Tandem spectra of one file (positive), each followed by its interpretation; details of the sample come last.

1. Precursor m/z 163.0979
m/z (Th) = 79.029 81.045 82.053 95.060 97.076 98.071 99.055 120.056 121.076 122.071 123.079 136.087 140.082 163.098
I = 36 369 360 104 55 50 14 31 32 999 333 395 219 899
label = - [C4H5N2+ (loss of C4H6N2)] - [C5H7N2+ (loss of C3H4N2)] [C5H9N2+ (loss of C3H2N2)] [C4H8N3+ (loss of C4H3N)] - - - [C6H8N3+ (loss of C2H3N)] [C6H9N3+•] [C7H10N3+ (loss of HCN)] - [C8H11N4+ (precursor)]
-> Ion formula C8H11N4+; adduct and structure open. Confidence 1.00. Retention 7.6 min.

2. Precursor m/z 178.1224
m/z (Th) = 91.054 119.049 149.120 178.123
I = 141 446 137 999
label = [C7H7+ (loss of C4H9NO)] [C8H7O+ (loss of C3H9N)] [C10H15N+•] [C11H16NO+ (precursor)]
-> Likely formula C11H15NO ([M+H]+, ion C11H16NO+). Confidence 0.95. Retention 8.1 min.

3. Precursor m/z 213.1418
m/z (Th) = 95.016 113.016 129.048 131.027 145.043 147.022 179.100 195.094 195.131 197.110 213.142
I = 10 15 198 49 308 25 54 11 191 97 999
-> Unknown. Retention 8.1 min.

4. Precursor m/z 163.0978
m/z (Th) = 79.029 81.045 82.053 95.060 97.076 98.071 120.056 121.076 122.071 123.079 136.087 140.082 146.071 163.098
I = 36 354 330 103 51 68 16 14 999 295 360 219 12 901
label = - [C4H5N2+ (loss of C4H6N2)] - [C5H7N2+ (loss of C3H4N2)] [C5H9N2+ (loss of C3H2N2)] [C4H8N3+ (loss of C4H3N)] - - [C6H8N3+ (loss of C2H3N)] [C6H9N3+•] [C7H10N3+ (loss of HCN)] - - [C8H11N4+ (precursor)]
-> Ion formula C8H11N4+; adduct and structure open. Confidence 1.00. Retention 7.7 min.

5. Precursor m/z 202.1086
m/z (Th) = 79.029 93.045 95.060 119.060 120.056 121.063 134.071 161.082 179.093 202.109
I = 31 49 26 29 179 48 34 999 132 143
label = - [C5H5N2+] - - [C6H6N3+ (loss of C4H6N2)] - - [C8H9N4+ (loss of C2H3N)] - [C10H12N5+ (precursor)]
-> Ion formula C10H12N5+; adduct and structure open. Confidence 1.00. Retention 7.7 min.

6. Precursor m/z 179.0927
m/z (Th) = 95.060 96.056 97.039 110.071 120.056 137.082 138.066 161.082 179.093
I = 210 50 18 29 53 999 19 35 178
label = [C5H7N2+ (loss of C3H4N2O)] [C4H6N3+ (loss of C4H5NO)] - - [C6H6N3+ (loss of C2H5NO)] [C6H9N4+ (loss of C2H2O)] - - [C8H11N4O+ (precursor)]
-> Ion formula C8H11N4O+; adduct and structure open. Confidence 1.00. Retention 7.7 min.

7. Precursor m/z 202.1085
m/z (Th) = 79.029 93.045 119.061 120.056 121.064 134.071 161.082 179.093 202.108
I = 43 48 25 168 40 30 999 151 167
label = [C4H3N2+] [C5H5N2+] - [C6H6N3+ (loss of C4H6N2)] - - [C8H9N4+ (loss of C2H3N)] - [C10H12N5+ (precursor)]
-> Ion formula C10H12N5+; adduct and structure open. Confidence 1.00. Retention 7.6 min.

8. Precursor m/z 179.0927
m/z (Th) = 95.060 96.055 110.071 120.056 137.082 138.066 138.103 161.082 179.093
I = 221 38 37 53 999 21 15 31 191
label = [C5H7N2+ (loss of C3H4N2O)] - - [C6H6N3+ (loss of C2H5NO)] [C6H9N4+ (loss of C2H2O)] - - - [C8H11N4O+ (precursor)]
-> Ion formula C8H11N4O+; adduct and structure open. Confidence 1.00. Retention 7.5 min.

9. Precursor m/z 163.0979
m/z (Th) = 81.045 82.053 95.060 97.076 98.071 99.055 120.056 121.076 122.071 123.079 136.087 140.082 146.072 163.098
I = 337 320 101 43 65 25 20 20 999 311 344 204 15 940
label = [C4H5N2+ (loss of C4H6N2)] - [C5H7N2+ (loss of C3H4N2)] [C5H9N2+ (loss of C3H2N2)] [C4H8N3+ (loss of C4H3N)] - - - [C6H8N3+ (loss of C2H3N)] [C6H9N3+•] [C7H10N3+ (loss of HCN)] - - [C8H11N4+ (precursor)]
-> Ion formula C8H11N4+; adduct and structure open. Confidence 1.00. Retention 7.8 min.

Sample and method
Instrument: Q Exactive
Method: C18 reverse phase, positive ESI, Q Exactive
Run type: blank
Data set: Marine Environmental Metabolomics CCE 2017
